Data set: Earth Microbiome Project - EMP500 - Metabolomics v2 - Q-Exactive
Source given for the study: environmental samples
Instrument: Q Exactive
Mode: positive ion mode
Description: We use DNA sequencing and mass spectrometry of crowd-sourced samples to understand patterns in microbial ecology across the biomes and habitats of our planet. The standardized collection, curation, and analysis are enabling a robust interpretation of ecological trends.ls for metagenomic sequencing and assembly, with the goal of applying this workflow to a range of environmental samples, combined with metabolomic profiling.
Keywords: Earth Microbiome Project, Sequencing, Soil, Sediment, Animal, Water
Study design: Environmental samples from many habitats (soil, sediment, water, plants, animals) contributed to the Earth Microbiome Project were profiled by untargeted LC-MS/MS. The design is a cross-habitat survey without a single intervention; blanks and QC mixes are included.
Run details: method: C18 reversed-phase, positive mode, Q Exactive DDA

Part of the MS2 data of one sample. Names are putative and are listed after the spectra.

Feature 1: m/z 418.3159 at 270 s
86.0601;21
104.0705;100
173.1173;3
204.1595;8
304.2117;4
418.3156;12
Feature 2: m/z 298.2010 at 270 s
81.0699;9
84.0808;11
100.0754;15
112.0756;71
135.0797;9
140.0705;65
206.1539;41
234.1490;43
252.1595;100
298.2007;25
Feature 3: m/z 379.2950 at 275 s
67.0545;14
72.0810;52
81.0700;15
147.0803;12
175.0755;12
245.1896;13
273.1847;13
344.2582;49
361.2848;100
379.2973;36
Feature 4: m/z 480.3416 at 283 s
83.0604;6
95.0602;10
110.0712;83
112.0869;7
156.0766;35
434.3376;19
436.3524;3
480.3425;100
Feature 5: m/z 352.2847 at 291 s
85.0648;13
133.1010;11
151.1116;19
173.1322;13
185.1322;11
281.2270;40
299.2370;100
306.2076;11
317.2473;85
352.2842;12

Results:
1 (418.3159): Best ion formula, uncertain: C22H44NO6+.
Peak formulas, by exact mass: 86.0601: C4H8NO+; 104.0705: C4H10NO2+; 204.1595: C10H22NO3+; 418.3156: C22H44NO6+ precursor
2 (298.2010): Composition C16H28NO4+; not identified further.
Peak formulas, by exact mass: 81.0699: C6H9+; 84.0808: C5H10N+; 100.0754: C5H10NO+ (loss of C11H18O3); 112.0756: C6H10NO+ (loss of C10H18O3); 135.0797: C9H11O+ (loss of C7H17NO3); 140.0705: C7H10NO2+ (loss of C9H18O2); 206.1539: C13H20NO+ (loss of C3H8O3); 234.1490: C14H20NO2+ (loss of C2H8O2); 252.1595: C14H22NO3+ (loss of C2H6O); 298.2007: C16H28NO4+ precursor
3 (379.2950): Composition C22H39N2O3+; not identified further.
Peak formulas, by exact mass: 67.0545: C5H7+; 72.0810: C4H10N+; 81.0700: C6H9+; 147.0803: C10H11O+; 175.0755: C11H11O2+; 245.1896: C17H25O+ (loss of C5H14N2O2); 344.2582: C22H34NO2+ (loss of H2O + NH3); 361.2848: C22H37N2O2+ (loss of H2O); 379.2973: C22H39N2O3+ precursor
4 (480.3416): C26H46N3O5+; most likely C26H45N3O5 as [M+H]+. No structure assigned.
Peak formulas, by exact mass: 83.0604: C4H7N2+; 95.0602: C5H7N2+; 110.0712: C5H8N3+; 112.0869: C5H10N3+; 156.0766: C6H10N3O2+; 434.3376: C25H44N3O3+ (loss of CH2O2); 480.3425: C26H46N3O5+ precursor
Chance of each structure for C26H45N3O5 [M+H]+: 0.23 O=C(O)CCCCCCCCCCCCCCCCCCC(=O)NC(Cc1cnc[nH]1)C(=O)O (in silico); 0.77 not listed
5 (352.2847): C21H38NO3+; most likely C21H34O3 as [M+NH4]+. No structure assigned.
Peak formulas, by exact mass: 85.0648: C5H9O+; 133.1010: C10H13+; 151.1116: C10H15O+; 173.1322: C13H17+ (loss of C8H21NO3); 185.1322: C14H17+ (loss of C7H21NO3); 281.2270: C21H29+ (loss of H9NO3); 299.2370: C21H31O+ (loss of 2 H2O + NH3); 317.2473: C21H33O2+ (loss of H2O + NH3); 352.2842: C21H38NO3+ precursor
Chance of each structure for C21H34O3 [M+NH4]+: 0.14 5alpha-pregnan-3alpha,11beta-diol-20-one, CC(=O)C1CCC2C3CCC4CC(O)CCC4(C)C3C(O)CC12C; 0.10 CC(=O)C1CCC2C3CC(O)C4CC(O)CCC4(C)C3CCC12C; 0.04 3alpha,12alpha-Dihydroxy-5beta-pregnan-20-one, CC(=O)C1CCC2C3CCC4CC(O)CCC4(C)C3CC(O)C12C; 0.04 CC(=O)C1(O)CCC2C3CCC4CC(O)CCC4(C)C3CCC21C; 0.68 not listed
